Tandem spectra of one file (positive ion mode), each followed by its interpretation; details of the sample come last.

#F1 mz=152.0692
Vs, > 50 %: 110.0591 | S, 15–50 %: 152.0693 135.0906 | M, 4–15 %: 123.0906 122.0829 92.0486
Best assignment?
C8H10NO2+; most likely C8H9NO2 as [M+H]+. No structure assigned. (p = 0.93). Eluted at 67 s.
Chance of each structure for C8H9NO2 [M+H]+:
Acetaminophen, CC(=O)Nc1ccc(O)cc1: 0.42
2-Acetamidophenol, CC(=O)Nc1ccccc1O: 0.18
other: 0.40
Peak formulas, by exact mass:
152.0693 C8H10NO2+ (precursor)
110.0591 C6H8NO+ (loss of C2H2O)
92.0486 C6H6N+ (loss of C2H4O2)

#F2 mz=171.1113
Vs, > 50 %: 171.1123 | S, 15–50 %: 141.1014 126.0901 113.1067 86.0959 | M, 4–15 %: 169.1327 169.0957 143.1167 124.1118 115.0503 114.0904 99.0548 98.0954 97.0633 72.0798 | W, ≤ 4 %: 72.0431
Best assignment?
C8H15N2O2+; most likely C8H14N2O2 as [M+H]+. No structure assigned. Likely class: Carboxylic acids and derivatives. (p = 0.98). Eluted at 76 s.
Chance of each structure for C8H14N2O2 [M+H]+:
3-(2-methylpropyl)piperazine-2,5-dione, CC(C)CC1NC(=O)CNC1=O: 0.30
CCC(C)C1NC(=O)CNC1=O: 0.09
5,5-diethyl-1,3-diazinane-4,6-dione, CCC1(CC)C(=O)NCNC1=O: 0.07
2-methyl-5-propan-2-yl-2,5-dihydropyrazine-3,6-diol, CC1N=C(O)C(C(C)C)N=C1O: 0.04
1-methyl-6-propan-2-ylpiperazine-2,5-dione, CC(C)C1C(=O)NCC(=O)N1C: 0.03
other: 0.47
Peak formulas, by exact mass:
171.1123 C8H15N2O2+ (precursor)
143.1167 C7H15N2O+ (loss of CO)
141.1014 C7H13N2O+ (loss of CH2O)
126.0901 C7H12NO+ (loss of CH3NO)
115.0503 C4H7N2O2+ (loss of C4H8)
114.0904 C6H12NO+ (loss of C2H3NO)
113.1067 C6H13N2+ (loss of C2H2O2)
99.0548 C4H7N2O+ (loss of C4H8O)
98.0954 C6H12N+ (loss of C2H3NO2)
97.0633 C6H9O+ (loss of C2H6N2O)
86.0959 C5H12N+ (loss of C3H3NO2)
72.0798 C4H10N+ (loss of C4H5NO2)
72.0431 C3H6NO+ (loss of C5H9NO)

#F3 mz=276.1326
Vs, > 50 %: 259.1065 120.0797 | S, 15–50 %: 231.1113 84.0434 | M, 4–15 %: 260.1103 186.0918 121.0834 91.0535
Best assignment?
Ion formula C14H18N3O3+; adduct and structure open. Likely class: Carboxylic acids and derivatives. (p = 1.00). Eluted at 92 s.
Chance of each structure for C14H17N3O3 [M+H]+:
Cyclo(S-Phe-S-Gln), NC(=O)CCC1NC(=O)C(Cc2ccccc2)NC1=O: 0.30
other: 0.70
Peak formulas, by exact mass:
259.1065 C14H15N2O3+ (loss of NH3)
231.1113 C13H15N2O2+ (loss of CH3NO)
120.0797 C8H10N+
91.0535 C7H7+
84.0434 C4H6NO+

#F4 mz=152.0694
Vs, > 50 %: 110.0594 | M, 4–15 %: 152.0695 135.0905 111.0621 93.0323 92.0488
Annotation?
C8H10NO2+; most likely C8H9NO2 as [M+H]+. No structure assigned. (p = 0.97). Eluted at 97 s.
Chance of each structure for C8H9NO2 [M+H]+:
Acetaminophen, CC(=O)Nc1ccc(O)cc1: 0.43
2-Acetamidophenol, CC(=O)Nc1ccccc1O: 0.18
other: 0.39
Peak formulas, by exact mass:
152.0695 C8H10NO2+ (precursor)
110.0594 C6H8NO+ (loss of C2H2O)
93.0323 C6H5O+ (loss of C2H5NO)
92.0488 C6H6N+ (loss of C2H4O2)

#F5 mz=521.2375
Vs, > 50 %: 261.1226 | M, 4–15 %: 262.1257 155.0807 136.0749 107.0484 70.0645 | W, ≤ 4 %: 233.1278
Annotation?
Ion formula C28H33N4O6+; adduct and structure open. Likely class: Carboxylic acids and derivatives. (p = 1.00). Eluted at 115 s.
Peak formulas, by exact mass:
261.1226 C14H17N2O3+
155.0807 C7H11N2O2+
136.0749 C8H10NO+
107.0484 C7H7O+
70.0645 C4H8N+

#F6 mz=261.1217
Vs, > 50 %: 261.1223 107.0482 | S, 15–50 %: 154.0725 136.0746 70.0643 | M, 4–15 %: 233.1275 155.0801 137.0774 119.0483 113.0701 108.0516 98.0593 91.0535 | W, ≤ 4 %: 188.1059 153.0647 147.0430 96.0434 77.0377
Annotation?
cyclo(tyrosyl-prolyl), C14H16N2O3, [M+H]+, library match (level 2). SMILES O=C1C(Cc2ccc(O)cc2)N=C(O)C2CCCN12. Belongs to Organic acids and derivatives / Carboxylic acids and derivatives. Eluted at 124 s.
Peak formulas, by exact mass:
261.1223 C14H17N2O3+ (precursor)
233.1275 C13H17N2O2+ (loss of CO)
188.1059 C12H14NO+ (loss of C2H3NO2)
155.0801 C7H11N2O2+ (*C1N=C(O)C2CCCN2C1=O)
154.0725 C7H10N2O2+•
153.0647 C7H9N2O2+ (*C1N=C(O)C2CCCN2C1=O)
147.0430 C9H7O2+
136.0746 C8H10NO+ tyrosine immonium
119.0483 C8H7O+
113.0701 C5H9N2O+
107.0482 C7H7O+ hydroxybenzyl
98.0593 C5H8NO+
91.0535 C7H7+ benzyl/tropylium
70.0643 C4H8N+ pyrrolinium (proline/pyrrolidine immonium)

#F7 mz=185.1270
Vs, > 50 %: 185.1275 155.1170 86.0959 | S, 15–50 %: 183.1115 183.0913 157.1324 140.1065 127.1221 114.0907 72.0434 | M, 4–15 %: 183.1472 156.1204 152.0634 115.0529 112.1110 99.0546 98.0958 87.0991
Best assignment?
C9H17N2O2+; most likely C9H16N2O2 as [M+H]+. No structure assigned. Likely class: Carboxylic acids and derivatives. (p = 0.93). Eluted at 169 s.
Chance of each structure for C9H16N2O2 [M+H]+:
3-methyl-6-(2-methylpropyl)piperazine-2,5-dione, CC(C)CC1NC(=O)C(C)NC1=O: 0.26
3-[(2S)-Butan-2-yl]-6-methylpiperazine-2,5-dione, CCC(C)C1NC(=O)C(C)NC1=O: 0.09
other: 0.65
Peak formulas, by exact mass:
185.1275 C9H17N2O2+ (precursor)
157.1324 C8H17N2O+ (loss of CO)
155.1170 C8H15N2O+ (loss of CH2O)
140.1065 C8H14NO+ (loss of CH3NO)
127.1221 C7H15N2+ (loss of C2H2O2)
114.0907 C6H12NO+ (loss of C3H5NO)
112.1110 C7H14N+ (loss of C2H3NO2)
99.0546 C4H7N2O+ (loss of C5H10O)
98.0958 C6H12N+ (loss of C3H5NO2)
86.0959 C5H12N+ (loss of C4H5NO2)
72.0434 C3H6NO+

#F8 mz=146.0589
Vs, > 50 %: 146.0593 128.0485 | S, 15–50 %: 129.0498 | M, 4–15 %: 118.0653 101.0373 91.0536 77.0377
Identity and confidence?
Ion formula C9H8NO+; adduct and structure open. Likely class: Isoquinolines and derivatives. (p = 1.00). Eluted at 215 s.
Peak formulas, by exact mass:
146.0593 C9H8NO+ (precursor)
128.0485 C9H6N+ (loss of H2O)
118.0653 C8H8N+ (loss of CO)
101.0373 C8H5+ (loss of CH3NO)
91.0536 C7H7+ (loss of C2HNO)
77.0377 C6H5+ (loss of C3H3NO)

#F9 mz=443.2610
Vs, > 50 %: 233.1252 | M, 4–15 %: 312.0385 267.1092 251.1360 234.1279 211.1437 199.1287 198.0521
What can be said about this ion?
Ion formula C22H36N4NaO4+; adduct and structure open. (p = 0.97). Eluted at 240 s.
Peak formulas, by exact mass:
267.1092 C14H16N2NaO2+
251.1360 C11H20N2NaO3+
233.1252 C11H18N2NaO2+
199.1287 C9H20NaO3+
198.0521 C10H9NNaO2+

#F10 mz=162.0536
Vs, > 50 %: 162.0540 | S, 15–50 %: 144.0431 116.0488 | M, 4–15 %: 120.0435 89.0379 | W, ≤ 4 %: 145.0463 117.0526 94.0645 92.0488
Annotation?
C9H8NO2+; most likely C9H7NO2 as [M+H]+. No structure assigned. Likely class: Quinolines and derivatives. (p = 1.00). Eluted at 245 s.
Peak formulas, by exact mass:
162.0540 C9H8NO2+ (precursor)
144.0431 C9H6NO+ (loss of H2O)
120.0435 C7H6NO+ (loss of C2H2O)
116.0488 C8H6N+ (loss of CH2O2)
92.0488 C6H6N+ (loss of C3H2O2)
89.0379 C7H5+ (loss of C2H3NO2)

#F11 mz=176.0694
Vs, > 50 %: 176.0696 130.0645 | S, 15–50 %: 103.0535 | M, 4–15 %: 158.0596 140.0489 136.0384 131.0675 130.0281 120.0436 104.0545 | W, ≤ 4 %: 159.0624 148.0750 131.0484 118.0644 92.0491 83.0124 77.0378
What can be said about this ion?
C10H10NO2+; most likely C10H9NO2 as [M+H]+. No structure assigned. Likely class: Quinolines and derivatives. (p = 1.00). Eluted at 248 s.
Chance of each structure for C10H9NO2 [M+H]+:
4-hydroxy-3-methyl-1H-quinolin-2-one, Cc1c(O)c2ccccc2[nH]c1=O: 0.35
7-hydroxy-8-methyl-1H-quinolin-2-one, Cc1c(O)ccc2ccc(=O)[nH]c12: 0.03
other: 0.62
Peak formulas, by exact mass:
176.0696 C10H10NO2+ (precursor)
158.0596 C10H8NO+ (loss of H2O)
140.0489 C10H6N+ (loss of 2 H2O)
136.0384 C7H6NO2+ (loss of C3H4)
130.0645 C9H8N+ (loss of CH2O2)
120.0436 C7H6NO+ (loss of C3H4O)
118.0644 C8H8N+ (loss of C2H2O2)
103.0535 C8H7+ (loss of C2H3NO2)
92.0491 C6H6N+ (loss of C4H4O2)
83.0124 C4H3O2+ (loss of C6H7N)

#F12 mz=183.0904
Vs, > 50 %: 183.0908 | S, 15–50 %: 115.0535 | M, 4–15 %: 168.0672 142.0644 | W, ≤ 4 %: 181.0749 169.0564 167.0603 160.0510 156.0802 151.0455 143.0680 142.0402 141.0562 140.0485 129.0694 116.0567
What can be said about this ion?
Harman, Cc1nccc2c1[nH]c1ccccc12; C12H10N2, [M+H]+. No standard was run. Likely class: Harmala alkaloids. (p = 0.93). Eluted at 259 s.
Chance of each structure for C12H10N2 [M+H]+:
Harman, Cc1nccc2c1[nH]c1ccccc12: 0.93
other: 0.07
Peak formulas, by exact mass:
183.0908 C12H11N2+ (precursor)
168.0672 C11H8N2+•
167.0603 C11H7N2+ (loss of CH4)
142.0644 C10H8N+ (loss of C2H3N)
115.0535 C9H7+ (loss of C3H4N2)

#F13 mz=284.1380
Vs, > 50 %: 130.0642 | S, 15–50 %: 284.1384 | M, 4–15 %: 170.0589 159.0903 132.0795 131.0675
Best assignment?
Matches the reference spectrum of cyclo(L-Trp-L-Pro). Formula C16H17N3O2, ion [M+H]+, structure O=C1NC(Cc2c[nH]c3ccccc23)C(=O)N2CCCC12. (Carboxylic acids and derivatives). Eluted at 268 s.
Peak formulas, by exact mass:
284.1384 C16H18N3O2+ (precursor)
170.0589 C11H8NO+
159.0903 C10H11N2+ tryptophan immonium
132.0795 C9H10N+ (*Cc1c[nH]c2ccccc12)
130.0642 C9H8N+ indolylmethyl (quinolinium)

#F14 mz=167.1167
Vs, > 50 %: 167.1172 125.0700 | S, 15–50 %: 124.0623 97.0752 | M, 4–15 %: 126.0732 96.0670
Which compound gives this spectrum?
C9H15N2O+; most likely C9H14N2O as [M+H]+. No structure assigned. Likely class: Diazines. (p = 1.00). Eluted at 271 s.
Chance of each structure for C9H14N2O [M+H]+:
3-Isobutyl-2-methoxypyrazine, COc1nccnc1CC(C)C: 0.42
5-methyl-3-(2-methylpropyl)-1H-pyrazin-2-one, Cc1c[nH]c(=O)c(CC(C)C)n1: 0.08
1-methyl-3-(2-methylpropyl)pyrazin-2-one, CC(C)Cc1nccn(C)c1=O: 0.05
Cc1cnc(CC(C)C)c(=O)[nH]1 (in silico): 0.03
Cc1ncc(CC(C)C)nc1O (in silico): 0.03
other: 0.39
Peak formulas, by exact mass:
167.1172 C9H15N2O+ (precursor)
125.0700 C6H9N2O+ (loss of C3H6)
124.0623 C6H8N2O+•
97.0752 C5H9N2+ (loss of C4H6O)

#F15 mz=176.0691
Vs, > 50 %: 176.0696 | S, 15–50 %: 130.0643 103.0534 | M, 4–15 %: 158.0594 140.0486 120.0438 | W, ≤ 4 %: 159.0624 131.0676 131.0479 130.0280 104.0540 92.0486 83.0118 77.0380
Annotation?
C10H10NO2+; most likely C10H9NO2 as [M+H]+. No structure assigned. Likely class: Quinolines and derivatives. (p = 1.00). Eluted at 274 s.
Chance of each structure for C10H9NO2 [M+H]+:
4-hydroxy-3-methyl-1H-quinolin-2-one, Cc1c(O)c2ccccc2[nH]c1=O: 0.35
7-hydroxy-8-methyl-1H-quinolin-2-one, Cc1c(O)ccc2ccc(=O)[nH]c12: 0.03
other: 0.62
Peak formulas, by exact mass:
176.0696 C10H10NO2+ (precursor)
158.0594 C10H8NO+ (loss of H2O)
140.0486 C10H6N+ (loss of 2 H2O)
131.0479 C9H7O+ (loss of CH3NO)
130.0643 C9H8N+ (loss of CH2O2)
120.0438 C7H6NO+ (loss of C3H4O)
103.0534 C8H7+ (loss of C2H3NO2)
92.0486 C6H6N+ (loss of C4H4O2)
83.0118 C4H3O2+ (loss of C6H7N)

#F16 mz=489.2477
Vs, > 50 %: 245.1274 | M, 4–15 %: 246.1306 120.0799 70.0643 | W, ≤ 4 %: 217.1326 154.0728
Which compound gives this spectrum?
Ion formula C28H33N4O4+; adduct and structure open. Likely class: Carboxylic acids and derivatives. (p = 1.00). Eluted at 277 s.
Peak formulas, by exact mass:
245.1274 C14H17N2O2+
120.0799 C8H10N+
70.0643 C4H8N+

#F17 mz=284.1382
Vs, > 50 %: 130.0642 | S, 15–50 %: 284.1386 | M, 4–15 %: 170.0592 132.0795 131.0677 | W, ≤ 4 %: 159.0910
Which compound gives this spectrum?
C16H17N3O2, seen as [M+H]+. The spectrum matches cyclo(L-Trp-L-Pro), O=C1NC(Cc2c[nH]c3ccccc23)C(=O)N2CCCC12 (MSI level 2). (Carboxylic acids and derivatives). Eluted at 295 s.
Peak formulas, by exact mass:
284.1386 C16H18N3O2+ (precursor)
170.0592 C11H8NO+
159.0910 C10H11N2+ tryptophan immonium
132.0795 C9H10N+ (*Cc1c[nH]c2ccccc12)
130.0642 C9H8N+ indolylmethyl (quinolinium)

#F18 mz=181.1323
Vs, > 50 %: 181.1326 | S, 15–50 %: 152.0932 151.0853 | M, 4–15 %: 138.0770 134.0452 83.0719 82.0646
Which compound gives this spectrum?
C10H17N2O+; most likely C10H16N2O as [M+H]+. No structure assigned. (p = 0.90). Eluted at 297 s.
Chance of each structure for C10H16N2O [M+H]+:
5-sec-Butyl-3-methoxy-2-methylpyrazine, CCC(C)c1cnc(C)c(OC)n1: 0.17
2-butan-2-yl-1,6-dimethylpyrimidin-4-one, CCC(C)c1nc(=O)cc(C)n1C: 0.10
CCC(C)c1nc(C)cnc1OC: 0.03
other: 0.70
Peak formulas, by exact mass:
181.1326 C10H17N2O+ (precursor)
152.0932 C8H12N2O+•
151.0853 C8H11N2O+ (loss of C2H6)
82.0646 C5H8N+ (loss of C5H9NO)

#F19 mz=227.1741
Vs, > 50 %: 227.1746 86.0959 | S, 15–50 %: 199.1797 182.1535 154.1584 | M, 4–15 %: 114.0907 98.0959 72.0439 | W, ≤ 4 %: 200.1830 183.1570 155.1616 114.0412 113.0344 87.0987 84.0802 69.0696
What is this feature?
Ion formula C12H23N2O2+; adduct and structure open. Likely class: Carboxylic acids and derivatives. (p = 1.00). Eluted at 347 s.
Peak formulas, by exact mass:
227.1746 C12H23N2O2+ (precursor)
199.1797 C11H23N2O+ (loss of CO)
182.1535 C11H20NO+ (loss of CH3NO)
154.1584 C10H20N+ (loss of C2H3NO2)
114.0907 C6H12NO+
113.0344 C4H5N2O2+
98.0959 C6H12N+
86.0959 C5H12N+
72.0439 C3H6NO+
69.0696 C5H9+

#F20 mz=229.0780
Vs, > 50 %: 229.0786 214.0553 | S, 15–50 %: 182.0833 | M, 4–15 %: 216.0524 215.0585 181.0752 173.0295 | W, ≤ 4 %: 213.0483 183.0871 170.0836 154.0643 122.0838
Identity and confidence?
C13H13N2S+; most likely C13H12N2S as [M+H]+. No structure assigned. (p = 0.99). Eluted at 367 s.
Chance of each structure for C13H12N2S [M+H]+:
1-methyl-4-methylthio-beta-carboline, CSc1cnc(C)c2[nH]c3ccccc3c12: 0.41
CSc1ccc2c(c1)[nH]c1c(C)nccc12 (in silico): 0.03
CSc1cc2c([nH]c3ccccc32)c(C)n1 (in silico): 0.03
other: 0.53
Peak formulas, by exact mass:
229.0786 C13H13N2S+ (precursor)
214.0553 C12H10N2S+•
182.0833 C12H10N2+•
181.0752 C12H9N2+ (loss of CH4S)

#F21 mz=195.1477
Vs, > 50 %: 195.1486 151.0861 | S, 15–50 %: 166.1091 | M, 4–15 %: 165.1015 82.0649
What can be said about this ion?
Ion formula C11H19N2O+; adduct and structure open. (p = 0.98). Eluted at 367 s.
Peak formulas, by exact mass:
195.1486 C11H19N2O+ (precursor)
166.1091 C9H14N2O+•
165.1015 C9H13N2O+ (loss of C2H6)
151.0861 C8H11N2O+ (loss of C3H8)
82.0649 C5H8N+

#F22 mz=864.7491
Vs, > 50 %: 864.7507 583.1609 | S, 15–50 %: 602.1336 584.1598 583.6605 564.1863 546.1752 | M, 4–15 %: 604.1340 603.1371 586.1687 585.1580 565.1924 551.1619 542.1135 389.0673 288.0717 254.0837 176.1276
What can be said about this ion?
Unknown. Eluted at 376 s.

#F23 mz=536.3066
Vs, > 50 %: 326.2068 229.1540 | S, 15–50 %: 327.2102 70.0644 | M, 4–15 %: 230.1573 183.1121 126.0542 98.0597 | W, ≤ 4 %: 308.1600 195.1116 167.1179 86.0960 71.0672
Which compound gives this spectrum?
C26H42N5O7+; most likely C26H41N5O7 as [M+H]+. No structure assigned. Likely class: Polypeptides. (p = 0.99). Eluted at 384 s.
Chance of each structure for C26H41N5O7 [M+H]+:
CC(C)CC(NC(=O)C1CCCN1C(=O)C1CCCN1C(=O)C(NC(=O)C1CCC(=O)N1)C(C)C)C(=O)O (in silico): 0.08
CCC(C)C(NC(=O)C1CCCN1C(=O)C1CCCN1C(=O)C(NC(=O)C1CCC(=O)N1)C(C)C)C(=O)O (in silico): 0.05
other: 0.87
Peak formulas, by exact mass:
229.1540 C11H21N2O3+
183.1121 C9H15N2O2+
126.0542 C6H8NO2+
98.0597 C5H8NO+
70.0644 C4H8N+

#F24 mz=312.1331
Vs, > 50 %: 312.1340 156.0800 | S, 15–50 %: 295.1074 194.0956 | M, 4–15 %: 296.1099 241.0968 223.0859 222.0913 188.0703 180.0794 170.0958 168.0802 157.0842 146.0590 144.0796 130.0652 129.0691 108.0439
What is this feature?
Ion formula C17H18N3O3+; adduct and structure open. (p = 0.99). Eluted at 397 s.
Peak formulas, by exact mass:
312.1340 C17H18N3O3+ (precursor)
295.1074 C17H15N2O3+ (loss of NH3)
241.0968 C14H13N2O2+ (loss of C3H5NO)
223.0859 C14H11N2O+ (loss of C3H7NO2)
194.0956 C14H12N+
188.0703 C11H10NO2+
180.0794 C13H10N+
170.0958 C12H12N+
168.0802 C12H10N+
156.0800 C11H10N+
146.0590 C9H8NO+
144.0796 C10H10N+
130.0652 C9H8N+
129.0691 C10H9+
108.0439 C6H6NO+

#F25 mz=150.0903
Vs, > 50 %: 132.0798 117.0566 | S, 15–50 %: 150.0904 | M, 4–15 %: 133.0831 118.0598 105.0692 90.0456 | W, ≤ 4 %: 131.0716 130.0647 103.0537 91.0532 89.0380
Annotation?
C9H12NO+; most likely C9H11NO as [M+H]+. No structure assigned. (p = 1.00). Eluted at 401 s.
Chance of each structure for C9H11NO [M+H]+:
Cathinone, CC(N)C(=O)c1ccccc1: 0.37
2-amino-1-(4-methylphenyl)ethanone, Cc1ccc(C(=O)CN)cc1: 0.05
2-(methylamino)-1-phenylethanone, CNCC(=O)c1ccccc1: 0.04
other: 0.54
Peak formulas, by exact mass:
150.0904 C9H12NO+ (precursor)
132.0798 C9H10N+ (loss of H2O)
117.0566 C8H7N+•
105.0692 C8H9+ (loss of CH3NO)

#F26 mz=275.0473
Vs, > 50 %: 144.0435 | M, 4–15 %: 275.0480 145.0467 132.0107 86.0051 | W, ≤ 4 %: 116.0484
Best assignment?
C13H11N2O3S+; most likely C13H10N2O3S as [M+H]+. No structure assigned. (p = 0.98). Eluted at 416 s.
Chance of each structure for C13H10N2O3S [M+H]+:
Indolokine A4, O=C(C1=NC(C(=O)O)CS1)c1c[nH]c2ccccc12: 0.49
other: 0.51
Peak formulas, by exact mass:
275.0480 C13H11N2O3S+ (precursor)
144.0435 C9H6NO+
132.0107 C4H6NO2S+
86.0051 C3H4NS+

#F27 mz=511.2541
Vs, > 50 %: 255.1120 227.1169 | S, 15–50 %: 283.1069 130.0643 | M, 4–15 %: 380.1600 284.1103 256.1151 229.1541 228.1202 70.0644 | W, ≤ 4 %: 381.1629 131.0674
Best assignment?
C27H35N4O6+; most likely C27H34N4O6 as [M+H]+. No structure assigned. (p = 0.97). Eluted at 433 s.
Peak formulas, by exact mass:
283.1069 C16H15N2O3+
255.1120 C15H15N2O2+
229.1541 C11H21N2O3+
227.1169 C14H15N2O+
130.0643 C9H8N+
70.0644 C4H8N+

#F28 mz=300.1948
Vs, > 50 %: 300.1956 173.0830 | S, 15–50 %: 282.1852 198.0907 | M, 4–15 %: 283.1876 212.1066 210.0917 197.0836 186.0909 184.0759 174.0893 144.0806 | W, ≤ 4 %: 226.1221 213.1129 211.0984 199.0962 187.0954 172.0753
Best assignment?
C19H26NO2+; most likely C19H25NO2 as [M+H]+. No structure assigned. Likely class: Quinolines and derivatives. (p = 0.98). Eluted at 438 s.
Chance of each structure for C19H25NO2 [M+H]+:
1-hydroxy-3-methyl-2-[(E)-non-2-enyl]quinolin-4-one, CCCCCCC=CCc1c(C)c(=O)c2ccccc2n1O: 0.29
2-[(E)-1-hydroxynon-2-enyl]-3-methyl-1H-quinolin-4-one, CCCCCCC=CC(O)c1[nH]c2ccccc2c(=O)c1C: 0.08
other: 0.63
Peak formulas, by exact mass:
300.1956 C19H26NO2+ (precursor)
226.1221 C15H16NO+ (loss of C4H10O)
212.1066 C14H14NO+ (loss of C5H12O)
198.0907 C13H12NO+
186.0909 C12H12NO+
173.0830 C11H11NO+•
172.0753 C11H10NO+
144.0806 C10H10N+

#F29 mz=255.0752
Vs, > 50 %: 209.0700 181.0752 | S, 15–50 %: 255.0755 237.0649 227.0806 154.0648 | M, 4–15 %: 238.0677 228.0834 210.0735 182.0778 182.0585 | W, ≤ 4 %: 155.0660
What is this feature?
C14H11N2O3+; most likely C14H10N2O3 as [M+H]+. No structure assigned. (p = 0.98). Eluted at 445 s.
Chance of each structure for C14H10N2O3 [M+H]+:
9H-Pyrido(3,4-b)indole-3-carboxylic acid, 1-acetyl-, CC(=O)c1nc(C(=O)O)cc2c1[nH]c1ccccc12: 0.15
O=C(O)c1cc2c([nH]c3ccccc32)c(C=CO)n1 (in silico): 0.10
other: 0.75
Peak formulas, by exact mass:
255.0755 C14H11N2O3+ (precursor)
237.0649 C14H9N2O2+ (loss of H2O)
227.0806 C13H11N2O2+ (loss of CO)
209.0700 C13H9N2O+ (loss of CH2O2)
182.0585 C12H8NO+ (loss of C2H3NO2)
181.0752 C12H9N2+ (loss of C2H2O3)
154.0648 C11H8N+

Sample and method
Organism or sample type: Burkholderia
MS platform: impact
Strain: Burkholderia thailandensis E264
Time: 48 h
Medium: LB
Extract: ethyl acetate
Study: Burkholderia trimethoprim LB
